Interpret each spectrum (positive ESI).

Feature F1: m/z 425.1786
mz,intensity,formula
81.071,3,
201.038,3,
203.054,4,C6H12NaO6+
227.052,3,
243.047,15,C8H12NaO7+
245.063,13,C8H14NaO7+
271.042,3,
287.037,100,C9H12NaO9+
288.041,13,
289.053,97,C9H14NaO9+
290.056,13,
338.304,2,
381.189,5,C18H30NaO7+ (loss of CO2)
425.178,67,precursor
What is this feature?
Ion C19H30NaO9+, likely [M+Na]+ of C19H30O9; structure open. Confidence 0.97. Retention time: 216 s.
Structure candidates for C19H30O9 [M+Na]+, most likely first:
C=CC(C)(CCC=C(C)C)OC1OC(COC(=O)CC(=O)O)C(O)C(O)C1O 0.49
CC(C)=CCCC(C)=CCOC1OC(COC(=O)CC(=O)O)C(O)C(O)C1O 0.18
none of these 0.33

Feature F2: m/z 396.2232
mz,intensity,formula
81.034,12,C5H5O+
85.029,93,C4H5O2+
86.032,4,
87.008,33,C3H3O3+
97.029,35,C5H5O2+
99.045,16,C5H7O2+
105.019,91,C3H5O4+
106.022,4,
109.029,34,C6H5O2+
127.039,100,C6H7O3+
128.042,8,
145.050,35,C6H9O4+
159.029,17,C6H7O5+
189.039,4,C7H9O6+
213.039,4,C9H9O6+
231.050,28,
232.053,3,
249.060,6,
What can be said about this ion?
Ion C17H34NO9+, likely [M+NH4]+ of C17H30O9; structure open. Likely class: Fatty Acyls. Confidence 1.00. Retention time: 220 s.
Structure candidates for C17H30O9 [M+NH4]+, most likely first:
CCCCCCCCOC1OC(COC(=O)CC(=O)O)C(O)C(O)C1O (in silico) 0.17
none of these 0.83

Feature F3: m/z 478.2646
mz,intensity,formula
81.035,14,
81.071,66,C6H9+
85.029,55,C4H5O2+
97.030,21,
99.045,11,C5H7O2+
103.041,39,
109.030,32,
127.039,100,C6H7O3+
133.067,28,
137.134,8,
145.050,43,C6H9O4+
163.041,13,
163.060,41,C6H11O5+
196.953,9,
317.065,96,
318.073,13,
433.217,9,
478.269,8,precursor
Which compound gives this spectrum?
Ion C22H40NO10+, likely [M+NH4]+ of C22H36O10; structure open. Confidence 0.99. Retention time: 219 s.
Structure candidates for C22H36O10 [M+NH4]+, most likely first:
C=CC(C)(CCC=C(C)C)OC1OC(COC(=O)CC(C)(O)CC(=O)O)C(O)C(O)C1O 0.20
none of these 0.80

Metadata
Organism or sample type: Zea mays
MS platform: Q-Exactive
Health: healthy
Method: Q-Exactive LC-MS/MS
Project: 3D-Maize I
